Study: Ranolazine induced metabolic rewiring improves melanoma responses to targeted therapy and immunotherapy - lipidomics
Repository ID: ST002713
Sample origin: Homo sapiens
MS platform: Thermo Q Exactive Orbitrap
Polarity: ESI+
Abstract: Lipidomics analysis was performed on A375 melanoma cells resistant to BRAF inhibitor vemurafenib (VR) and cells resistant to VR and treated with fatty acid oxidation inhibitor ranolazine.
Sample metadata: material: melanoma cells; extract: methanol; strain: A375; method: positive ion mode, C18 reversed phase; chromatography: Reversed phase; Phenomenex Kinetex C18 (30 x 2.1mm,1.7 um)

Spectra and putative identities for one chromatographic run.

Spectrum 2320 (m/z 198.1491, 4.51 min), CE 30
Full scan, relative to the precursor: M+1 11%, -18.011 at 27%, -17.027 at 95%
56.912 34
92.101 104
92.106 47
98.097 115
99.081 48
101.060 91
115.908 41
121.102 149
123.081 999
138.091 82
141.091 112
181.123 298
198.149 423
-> The ion is C11H20NO2+. Confidence 1.00.
Peaks: 98.097: C6H12N+ (loss of C5H8O2); 99.081: C6H11O+ (loss of C5H9NO); 101.060: C5H9O2+ (loss of C6H11N); 121.102: C9H13+ (loss of C2H7NO2); 123.081: C8H11O+ (loss of C3H9NO); 138.091: C8H12NO+ (loss of C3H8O); 181.123: C11H17O2+ (loss of NH3); 198.149: C11H20NO2+ (precursor)

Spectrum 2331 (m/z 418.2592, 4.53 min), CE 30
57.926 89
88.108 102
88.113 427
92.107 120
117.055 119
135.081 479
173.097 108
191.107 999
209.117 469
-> The ion is C24H36NO5+. Class: Benzene and substituted derivatives. Confidence 1.00.
Peaks: 117.055: C5H9O3+; 135.081: C9H11O+; 173.097: C12H13O+; 191.107: C12H15O2+

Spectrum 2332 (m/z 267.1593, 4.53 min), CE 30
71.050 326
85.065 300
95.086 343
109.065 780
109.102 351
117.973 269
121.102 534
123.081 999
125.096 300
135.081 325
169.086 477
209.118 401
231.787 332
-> The ion is C15H23O4+. Confidence 0.99.
Peaks: 71.050: C4H7O+ (loss of C11H16O3); 85.065: C5H9O+ (loss of C10H14O3); 95.086: C7H11+ (loss of C8H12O4); 109.065: C7H9O+ (loss of C8H14O3); 109.102: C8H13+ (loss of C7H10O4); 121.102: C9H13+ (loss of C6H10O4); 123.081: C8H11O+ (loss of C7H12O3); 125.096: C8H13O+ (loss of C7H10O3); 135.081: C9H11O+ (loss of C6H12O3); 169.086: C9H13O3+ (loss of C6H10O)
Structure candidates for C15H22O4 [M+H]+, most likely first: CC1=COC2OC3(C)CCC4C(C)CCC1C24OO3 25%; Sambucinol, CC1=CC23OC4C(O)CC(C)(C4(CO)O2)C3(C)CC1 6%; Deoxyartemisinin, CC1CCC2C(C)C(=O)OC3OC4(C)CCC1C32O4 4%; something else 65%

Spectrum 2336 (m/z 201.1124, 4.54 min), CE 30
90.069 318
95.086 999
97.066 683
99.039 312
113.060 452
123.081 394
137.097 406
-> The ion is C10H17O4+. Confidence 0.99.
Peaks: 95.086: C7H11+ (loss of C3H6O4); 97.066: C6H9O+ (loss of C4H8O3); 113.060: C6H9O2+ (loss of C4H8O2); 123.081: C8H11O+ (loss of C2H6O3); 137.097: C9H13O+ (loss of CH2O2 + H2O)

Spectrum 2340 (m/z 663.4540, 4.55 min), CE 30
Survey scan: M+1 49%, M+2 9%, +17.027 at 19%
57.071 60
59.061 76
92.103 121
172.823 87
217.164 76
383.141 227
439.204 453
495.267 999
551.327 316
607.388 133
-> Neutral formula C42H63O4P ([M+H]+); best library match Tris(2,4-di-tert-butylphenyl)phosphate, SMILES CC(C)(C)c1ccc(OP(=O)(Oc2ccc(C(C)(C)C)cc2C(C)(C)C)Oc2ccc(C(C)(C)C)cc2C(C)(C)C)c(C(C)(C)C)c1.
Peaks: 495.267: C30H40O4P+ (loss of C12H24)

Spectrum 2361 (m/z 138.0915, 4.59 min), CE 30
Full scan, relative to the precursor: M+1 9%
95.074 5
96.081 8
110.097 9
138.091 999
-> The ion is C8H12NO+. Confidence 0.99.
Peaks: 96.081: C6H10N+ (loss of C2H2O); 110.097: C7H12N+ (loss of CO); 138.091: C8H12NO+ (precursor)
Structure candidates for C8H12NO [M]+, most likely first: Cc1cc[n+](C)c(C)c1O (in silico) 7%; Cc1ccc(C=[N+](C)C)o1 (in silico) 5%; 1,2,6-trimethylpyridin-1-ium-3-ol, Cc1ccc(O)c(C)[n+]1C 5%; something else 83%

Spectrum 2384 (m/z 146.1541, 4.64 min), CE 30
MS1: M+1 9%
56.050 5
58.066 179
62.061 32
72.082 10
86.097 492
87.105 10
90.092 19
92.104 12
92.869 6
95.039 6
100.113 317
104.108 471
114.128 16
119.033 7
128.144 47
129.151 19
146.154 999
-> Ion C8H20NO+, likely [M+H]+ of C8H19NO; structure open. Class: Organonitrogen compounds. Confidence 0.90.
Peaks: 58.066: C3H8N+ (loss of C5H12O); 62.061: C2H8NO+ (loss of C6H12); 86.097: C5H12N+ (loss of C3H8O); 100.113: C6H14N+ (loss of C2H6O); 104.108: C5H14NO+ (loss of C3H6); 128.144: C8H18N+ (loss of H2O); 146.154: C8H20NO+ (precursor)
Structure candidates for C8H19NO [M+H]+, most likely first: N-ethyl-N-propylpropan-1-amine oxide, CCC[N+]([O-])(CC)CCC 31%; CCCC[N+](C)([O-])CCC (in silico) 6%; something else 63%

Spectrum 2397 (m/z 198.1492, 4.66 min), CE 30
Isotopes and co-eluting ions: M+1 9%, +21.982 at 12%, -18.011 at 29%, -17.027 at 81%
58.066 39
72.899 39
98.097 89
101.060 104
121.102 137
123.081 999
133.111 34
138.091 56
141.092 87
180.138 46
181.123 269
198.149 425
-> The ion is C11H20NO2+. Confidence 1.00.
Peaks: 98.097: C6H12N+ (loss of C5H8O2); 101.060: C5H9O2+ (loss of C6H11N); 121.102: C9H13+ (loss of C2H7NO2); 123.081: C8H11O+ (loss of C3H9NO); 141.092: C8H13O2+ (loss of C3H7N); 181.123: C11H17O2+ (loss of NH3); 198.149: C11H20NO2+ (precursor)

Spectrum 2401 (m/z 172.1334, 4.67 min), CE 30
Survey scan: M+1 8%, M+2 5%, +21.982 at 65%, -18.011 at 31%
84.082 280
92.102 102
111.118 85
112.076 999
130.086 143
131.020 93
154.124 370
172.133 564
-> Ion C9H18NO2+, likely [M+H]+ of C9H17NO2; structure open. Confidence 0.94.
Peaks: 84.082: C5H10N+ (loss of C4H8O2); 111.118: C8H15+ (loss of CH3NO2); 112.076: C6H10NO+ (loss of C3H8O); 130.086: C6H12NO2+ (loss of C3H6); 154.124: C9H16NO+ (loss of H2O); 172.133: C9H18NO2+ (precursor)

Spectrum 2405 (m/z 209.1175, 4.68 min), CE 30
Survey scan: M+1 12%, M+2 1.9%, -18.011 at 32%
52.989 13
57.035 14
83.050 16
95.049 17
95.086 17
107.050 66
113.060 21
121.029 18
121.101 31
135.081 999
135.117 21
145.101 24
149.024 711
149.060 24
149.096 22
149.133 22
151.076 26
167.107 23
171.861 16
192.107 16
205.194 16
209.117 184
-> The ion is C12H17O3+. May be an in-source fragment. Confidence 0.99.
Peaks: 107.050: C7H7O+ (loss of C5H10O2); 135.081: C9H11O+ (loss of C3H6O2); 209.117: C12H17O3+ (precursor)

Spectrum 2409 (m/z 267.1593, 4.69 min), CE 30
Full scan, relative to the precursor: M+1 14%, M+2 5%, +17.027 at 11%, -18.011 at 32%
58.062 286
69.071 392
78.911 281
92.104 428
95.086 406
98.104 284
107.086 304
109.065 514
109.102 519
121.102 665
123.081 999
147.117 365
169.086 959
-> The ion is C15H23O4+. Confidence 1.00.
Peaks: 69.071: C5H9+ (loss of C10H14O4); 95.086: C7H11+ (loss of C8H12O4); 107.086: C8H11+ (loss of C7H12O4); 109.065: C7H9O+ (loss of C8H14O3); 109.102: C8H13+ (loss of C7H10O4); 121.102: C9H13+ (loss of C6H10O4); 123.081: C8H11O+ (loss of C7H12O3); 147.117: C11H15+ (loss of C4H8O4); 169.086: C9H13O3+ (loss of C6H10O)

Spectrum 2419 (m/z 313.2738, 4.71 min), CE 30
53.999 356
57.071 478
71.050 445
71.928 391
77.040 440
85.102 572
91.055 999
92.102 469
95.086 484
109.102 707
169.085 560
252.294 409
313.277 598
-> The ion is C19H37O3+. Confidence 0.92.
Peaks: 57.071: C4H9+; 71.050: C4H7O+; 77.040: C6H5+; 85.102: C6H13+; 91.055: C7H7+; 95.086: C7H11+; 109.102: C8H13+; 313.277: C19H37O3+ (precursor)

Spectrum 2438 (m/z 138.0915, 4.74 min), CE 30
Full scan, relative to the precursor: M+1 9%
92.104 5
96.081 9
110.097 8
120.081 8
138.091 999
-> The ion is C8H12NO+. Confidence 1.00.
Peaks: 96.081: C6H10N+ (loss of C2H2O); 110.097: C7H12N+ (loss of CO); 120.081: C8H10N+ (loss of H2O); 138.091: C8H12NO+ (precursor)

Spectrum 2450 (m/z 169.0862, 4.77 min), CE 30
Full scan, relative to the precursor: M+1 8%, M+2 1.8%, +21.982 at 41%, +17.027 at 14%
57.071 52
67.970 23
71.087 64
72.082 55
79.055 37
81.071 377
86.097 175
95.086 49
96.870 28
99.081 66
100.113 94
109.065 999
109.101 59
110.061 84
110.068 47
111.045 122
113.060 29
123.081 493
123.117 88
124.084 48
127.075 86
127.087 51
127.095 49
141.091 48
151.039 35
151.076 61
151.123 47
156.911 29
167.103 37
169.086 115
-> Level 4: C9H13O3+. Possibly an in-source product of 2419.
Peaks: 57.071: C4H9+ (loss of C5H4O3); 71.087: C5H11+ (loss of C4H2O3); 81.071: C6H9+ (loss of C3H4O3); 95.086: C7H11+ (loss of C2H2O3); 99.081: C6H11O+ (loss of C3H2O2); 109.065: C7H9O+ (loss of C2H4O2); 111.045: C6H7O2+ (loss of C3H6O); 123.081: C8H11O+ (loss of CH2O2); 127.075: C7H11O2+ (loss of C2H2O); 141.091: C8H13O2+ (loss of CO); 151.076: C9H11O2+ (loss of H2O); 169.086: C9H13O3+ (precursor)

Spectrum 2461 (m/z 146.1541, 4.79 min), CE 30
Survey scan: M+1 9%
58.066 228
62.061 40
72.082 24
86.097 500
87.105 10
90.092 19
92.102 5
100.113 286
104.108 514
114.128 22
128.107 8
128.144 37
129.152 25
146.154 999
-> The ion is C8H20NO+. Class: Organonitrogen compounds. Confidence 1.00.
Peaks: 58.066: C3H8N+ (loss of C5H12O); 62.061: C2H8NO+ (loss of C6H12); 72.082: C4H10N+ (loss of C4H10O); 86.097: C5H12N+ (loss of C3H8O); 100.113: C6H14N+ (loss of C2H6O); 104.108: C5H14NO+ (loss of C3H6); 114.128: C7H16N+ (loss of CH4O); 128.144: C8H18N+ (loss of H2O); 146.154: C8H20NO+ (precursor)

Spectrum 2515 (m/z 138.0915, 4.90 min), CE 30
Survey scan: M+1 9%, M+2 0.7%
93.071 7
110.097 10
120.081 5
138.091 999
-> The ion is C8H12NO+. Confidence 0.98.
Peaks: 93.071: C7H9+ (loss of CH3NO); 110.097: C7H12N+ (loss of CO); 120.081: C8H10N+ (loss of H2O); 138.091: C8H12NO+ (precursor)
Structure candidates for C8H11NO [M+H]+, most likely first: 1,2,3,4,5,6-hexahydro-7H-cyclopenta[b]pyridin-7-one, O=C1CCC2=C1NCCC2 7%; N-[(1E,3Z,5Z)-hepta-1,3,5-trienyl]formamide, CC=CC=CC=CNC=O 6%; N-[(Z)-cyclohex-3-en-1-ylidenemethyl]formamide, O=CNC=C1CC=CCC1 4%; something else 83%

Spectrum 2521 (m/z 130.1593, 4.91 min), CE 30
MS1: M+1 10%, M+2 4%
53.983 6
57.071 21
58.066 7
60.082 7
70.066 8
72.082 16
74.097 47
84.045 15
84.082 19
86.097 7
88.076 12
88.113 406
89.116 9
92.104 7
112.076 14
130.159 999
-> The ion is C8H20N+. Class: Organonitrogen compounds. Confidence 1.00.
Peaks: 57.071: C4H9+ (loss of C4H11N); 74.097: C4H12N+ (loss of C4H8); 88.113: C5H14N+ (loss of C3H6); 130.159: C8H20N+ (precursor)

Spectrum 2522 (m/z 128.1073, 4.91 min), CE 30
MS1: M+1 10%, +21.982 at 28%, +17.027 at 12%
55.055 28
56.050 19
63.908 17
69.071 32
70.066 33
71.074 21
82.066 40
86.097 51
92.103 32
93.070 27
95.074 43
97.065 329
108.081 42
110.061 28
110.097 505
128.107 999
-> Ion C7H14NO+, likely [M+H]+ of C7H13NO; structure open. Confidence 0.91.
Peaks: 55.055: C4H7+ (loss of C3H7NO); 69.071: C5H9+ (loss of C2H5NO); 70.066: C4H8N+ (loss of C3H6O); 82.066: C5H8N+ (loss of C2H6O); 86.097: C5H12N+ (loss of C2H2O); 93.070: C7H9+ (loss of H2O + NH3); 97.065: C6H9O+ (loss of CH5N); 110.097: C7H12N+ (loss of H2O); 128.107: C7H14NO+ (precursor)
Structure candidates for C7H13NO [M+H]+, most likely first: 5-methyliminohexan-2-one, CN=C(C)CCC(C)=O 21%; something else 79%
